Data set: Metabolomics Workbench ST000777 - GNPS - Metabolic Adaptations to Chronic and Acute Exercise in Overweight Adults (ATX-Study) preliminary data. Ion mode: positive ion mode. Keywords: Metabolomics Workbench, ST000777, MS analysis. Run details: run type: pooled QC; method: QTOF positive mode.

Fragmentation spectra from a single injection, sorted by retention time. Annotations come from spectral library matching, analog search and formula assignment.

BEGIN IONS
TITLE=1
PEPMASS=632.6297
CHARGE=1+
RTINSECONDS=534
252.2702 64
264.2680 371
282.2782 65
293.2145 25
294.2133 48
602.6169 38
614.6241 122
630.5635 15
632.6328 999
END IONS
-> Composition C42H82NO2+; not identified further. Confidence 1.00.
Peak assignments: 264.2680 C18H34N+; 282.2782 C18H36NO+; 614.6241 C42H80NO+ loss of H2O; 632.6328 C42H82NO2+ (precursor)

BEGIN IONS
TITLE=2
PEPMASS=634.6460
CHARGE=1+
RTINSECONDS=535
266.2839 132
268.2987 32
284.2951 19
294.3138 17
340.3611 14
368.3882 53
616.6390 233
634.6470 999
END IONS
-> Composition C42H84NO2+; not identified further. Confidence 1.00.
Peak assignments: 266.2839 C18H36N+; 268.2987 C18H38N+; 284.2951 C18H38NO+; 368.3882 C24H50NO+; 616.6390 C42H82NO+ loss of H2O; 634.6470 C42H84NO2+ (precursor)

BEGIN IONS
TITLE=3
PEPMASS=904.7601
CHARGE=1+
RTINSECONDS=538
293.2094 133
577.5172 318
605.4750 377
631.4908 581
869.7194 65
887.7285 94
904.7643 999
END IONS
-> [M+NH4]+ of C55H98O8. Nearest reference: TG 52:4;O2; the fit is partial. Only the total of carbons and double bonds is known.
Peak assignments: 577.5172 C37H69O4+; 605.4750 C37H65O6+; 631.4908 C39H67O6+; 904.7643 C55H102NO8+ (precursor)

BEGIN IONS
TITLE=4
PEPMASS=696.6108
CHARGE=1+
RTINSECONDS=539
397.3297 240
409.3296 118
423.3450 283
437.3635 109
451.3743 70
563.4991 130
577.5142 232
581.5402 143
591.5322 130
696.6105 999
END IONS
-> Composition C42H82NO6+; not identified further. Confidence 0.93.
Peak assignments: 397.3297 C24H45O4+; 409.3296 C25H45O4+; 423.3450 C26H47O4+; 437.3635 C27H49O4+; 591.5322 C38H71O4+; 696.6105 C42H82NO6+ (precursor)

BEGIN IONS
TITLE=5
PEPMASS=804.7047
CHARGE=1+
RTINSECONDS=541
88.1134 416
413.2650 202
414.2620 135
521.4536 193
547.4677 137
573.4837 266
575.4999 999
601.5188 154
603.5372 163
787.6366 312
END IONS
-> Precursor ion composition C50H94NO6+; no structure assigned.
Peak assignments: 601.5188 C39H69O4+; 603.5372 C39H71O4+

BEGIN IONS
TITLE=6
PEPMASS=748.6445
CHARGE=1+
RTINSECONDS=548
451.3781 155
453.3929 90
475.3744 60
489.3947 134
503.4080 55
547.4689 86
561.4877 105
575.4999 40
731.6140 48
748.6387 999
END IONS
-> Level 3: TG 43:3 | C46H82O6 | [M+NH4]+.
Peak assignments: 451.3781 C28H51O4+; 453.3929 C28H53O4+; 489.3947 C31H53O4+; 503.4080 C32H55O4+; 561.4877 C36H65O4+; 748.6387 C46H86NO6+ (precursor)

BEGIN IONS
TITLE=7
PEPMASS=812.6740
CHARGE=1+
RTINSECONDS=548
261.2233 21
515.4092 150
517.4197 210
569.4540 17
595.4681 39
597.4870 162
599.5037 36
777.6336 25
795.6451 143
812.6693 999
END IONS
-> [M+NH4]+ of TG 48:6, C51H86O6 (rule-based lipid annotation). Sum composition; the individual chains are not resolved.
Peak assignments: 515.4092 C33H55O4+; 569.4540 C37H61O4+; 597.4870 C39H65O4+; 599.5037 C39H67O4+; 812.6693 C51H90NO6+ (precursor)

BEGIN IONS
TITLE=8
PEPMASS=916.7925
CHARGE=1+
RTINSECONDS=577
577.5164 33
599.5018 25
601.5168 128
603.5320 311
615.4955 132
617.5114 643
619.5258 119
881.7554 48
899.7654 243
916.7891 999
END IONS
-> Level 3: C57H102O7 | [M+NH4]+ | TG 54:4;O or isomer.
Peak assignments: 599.5018 C39H67O4+; 601.5168 C39H69O4+; 603.5320 C39H71O4+; 617.5114 C39H69O5+; 899.7654 C57H103O7+ loss of NH3; 916.7891 C57H106NO7+ (precursor)

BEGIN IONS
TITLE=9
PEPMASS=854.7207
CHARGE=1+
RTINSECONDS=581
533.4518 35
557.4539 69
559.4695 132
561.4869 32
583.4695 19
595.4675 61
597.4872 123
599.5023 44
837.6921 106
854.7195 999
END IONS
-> Lipid: TG 51:6 (C54H92O6, [M+NH4]+). Only the total of carbons and double bonds is known.
Peak assignments: 557.4539 C36H61O4+; 559.4695 C36H63O4+; 561.4869 C36H65O4+; 583.4695 C38H63O4+; 597.4872 C39H65O4+; 599.5023 C39H67O4+; 854.7195 C54H96NO6+ (precursor)

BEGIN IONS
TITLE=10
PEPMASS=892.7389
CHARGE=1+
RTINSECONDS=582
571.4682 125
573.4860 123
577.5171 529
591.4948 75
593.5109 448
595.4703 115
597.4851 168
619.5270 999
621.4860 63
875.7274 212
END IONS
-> C57H98NO6+; most likely C57H94O6 as [M+NH4]+. No structure assigned. Confidence 0.97.
Peak assignments: 573.4860 C37H65O4+; 577.5171 C37H69O4+; 595.4703 C39H63O4+; 597.4851 C39H65O4+; 619.5270 C39H71O5+; 621.4860 C41H65O4+

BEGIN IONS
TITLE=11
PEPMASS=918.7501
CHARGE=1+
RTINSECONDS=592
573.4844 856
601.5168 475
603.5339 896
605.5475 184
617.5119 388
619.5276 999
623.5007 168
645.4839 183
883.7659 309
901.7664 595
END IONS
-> Level 3: TG 56:9 | C59H96O6 | [M+NH4]+. Only the total of carbons and double bonds is known.
Peak assignments: 601.5168 C39H69O4+; 603.5339 C39H71O4+; 605.5475 C39H73O4+; 617.5119 C39H69O5+; 619.5276 C39H71O5+; 623.5007 C41H67O4+

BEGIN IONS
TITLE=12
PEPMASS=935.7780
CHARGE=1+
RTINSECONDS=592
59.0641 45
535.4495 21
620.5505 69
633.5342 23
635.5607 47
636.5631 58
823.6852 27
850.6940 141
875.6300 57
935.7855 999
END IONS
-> Composition C59H103N2O6+; not identified further. Another ion of the same compound would help confirm this. Confidence 0.95.
Peak assignments: 633.5342 C42H69N2O2+; 635.5607 C40H75O5+; 850.6940 C54H92NO6+ loss of C5H11N; 935.7855 C59H103N2O6+ (precursor)

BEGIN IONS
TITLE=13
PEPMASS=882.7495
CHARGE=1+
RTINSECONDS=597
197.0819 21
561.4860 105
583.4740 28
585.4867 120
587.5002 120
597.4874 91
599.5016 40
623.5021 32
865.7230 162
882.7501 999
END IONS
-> [M+NH4]+ of TG 53:6, C56H96O6 (rule-based lipid annotation).
Peak assignments: 197.0819 C10H13O4+; 561.4860 C36H65O4+; 583.4740 C38H63O4+; 585.4867 C38H65O4+; 597.4874 C39H65O4+; 599.5016 C39H67O4+; 623.5021 C41H67O4+; 882.7501 C56H100NO6+ (precursor)

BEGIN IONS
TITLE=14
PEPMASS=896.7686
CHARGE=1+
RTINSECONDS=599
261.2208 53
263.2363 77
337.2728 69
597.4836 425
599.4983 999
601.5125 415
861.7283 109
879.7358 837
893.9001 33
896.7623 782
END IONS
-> Formula only (level 4): ion C57H102NO6+; adduct uncertain.
Peak assignments: 261.2208 C18H29O+; 263.2363 C18H31O+; 337.2728 C21H37O3+; 896.7623 C57H102NO6+ (precursor)

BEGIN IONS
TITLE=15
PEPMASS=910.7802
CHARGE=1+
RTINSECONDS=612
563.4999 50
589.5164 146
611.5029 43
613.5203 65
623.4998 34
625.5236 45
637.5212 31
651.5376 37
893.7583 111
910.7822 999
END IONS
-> [M+NH4]+ of TG 55:6, C58H100O6 (rule-based lipid annotation). Sum composition; the individual chains are not resolved.
Peak assignments: 589.5164 C38H69O4+; 611.5029 C40H67O4+; 613.5203 C40H69O4+; 637.5212 C42H69O4+; 651.5376 C43H71O4+; 893.7583 C58H101O6+ loss of NH3; 910.7822 C58H104NO6+ (precursor)

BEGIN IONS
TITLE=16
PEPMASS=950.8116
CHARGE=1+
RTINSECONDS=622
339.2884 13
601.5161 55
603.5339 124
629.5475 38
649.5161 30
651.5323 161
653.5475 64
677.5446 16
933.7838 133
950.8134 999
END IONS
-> Composition C61H108NO6+; not identified further. Confidence 1.00.
Peak assignments: 339.2884 C21H39O3+; 601.5161 C39H69O4+; 603.5339 C39H71O4+; 629.5475 C41H73O4+; 649.5161 C43H69O4+; 651.5323 C43H71O4+; 653.5475 C43H73O4+; 950.8134 C61H108NO6+ (precursor)

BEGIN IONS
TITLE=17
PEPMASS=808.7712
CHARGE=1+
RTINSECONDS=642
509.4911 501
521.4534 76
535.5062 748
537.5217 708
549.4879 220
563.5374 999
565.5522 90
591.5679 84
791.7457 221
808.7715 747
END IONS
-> C51H102NO5+; most likely C51H98O5 as [M+NH4]+. No structure assigned. Confidence 1.00.
Peak assignments: 509.4911 C33H65O3+; 535.5062 C35H67O3+; 537.5217 C35H69O3+; 563.5374 C37H71O3+; 791.7457 C51H99O5+ loss of NH3; 808.7715 C51H102NO5+ (precursor)

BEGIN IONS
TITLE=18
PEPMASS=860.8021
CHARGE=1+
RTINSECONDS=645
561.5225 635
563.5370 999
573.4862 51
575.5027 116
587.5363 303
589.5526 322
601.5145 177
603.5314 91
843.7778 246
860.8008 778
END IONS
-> Level 3: C55H102O5 | [M+NH4]+ | TG O-52:3 or isomer.
Peak assignments: 561.5225 C37H69O3+; 563.5370 C37H71O3+; 575.5027 C37H67O4+; 860.8008 C55H106NO5+ (precursor)

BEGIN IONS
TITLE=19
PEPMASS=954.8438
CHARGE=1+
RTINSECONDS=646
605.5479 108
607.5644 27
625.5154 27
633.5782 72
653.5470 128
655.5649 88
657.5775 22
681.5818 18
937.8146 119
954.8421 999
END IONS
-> Level 4: C61H112NO6+.
Peak assignments: 605.5479 C39H73O4+; 607.5644 C39H75O4+; 655.5649 C43H75O4+; 681.5818 C45H77O4+; 954.8421 C61H112NO6+ (precursor)

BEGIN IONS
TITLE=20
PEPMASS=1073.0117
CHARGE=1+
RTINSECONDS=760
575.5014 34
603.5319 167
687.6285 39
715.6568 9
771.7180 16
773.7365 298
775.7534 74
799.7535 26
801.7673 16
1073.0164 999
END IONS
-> Best ion formula, uncertain: C69H134NO6+.
Peak assignments: 603.5319 C39H71O4+; 687.6285 C45H83O4+; 773.7365 C51H97O4+; 775.7534 C51H99O4+; 799.7535 C53H99O4+; 801.7673 C53H101O4+; 1073.0164 C69H134NO6+ (precursor)

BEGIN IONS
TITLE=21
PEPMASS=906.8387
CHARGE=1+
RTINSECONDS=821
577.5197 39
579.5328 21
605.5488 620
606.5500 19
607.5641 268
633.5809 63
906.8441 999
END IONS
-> C57H112NO6+; most likely C57H108O6 as [M+NH4]+. No structure assigned. Confidence 0.99.
Peak assignments: 577.5197 C37H69O4+; 605.5488 C39H73O4+; 607.5641 C39H75O4+; 633.5809 C41H77O4+; 906.8441 C57H112NO6+ (precursor)

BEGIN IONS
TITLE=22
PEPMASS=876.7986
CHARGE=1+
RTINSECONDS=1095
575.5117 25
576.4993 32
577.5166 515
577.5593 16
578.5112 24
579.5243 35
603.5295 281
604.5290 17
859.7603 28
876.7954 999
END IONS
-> C55H102O6, seen as [M+NH4]+: TG 52:2.
Peak assignments: 577.5166 C37H69O4+; 876.7954 C55H106NO6+ (precursor)
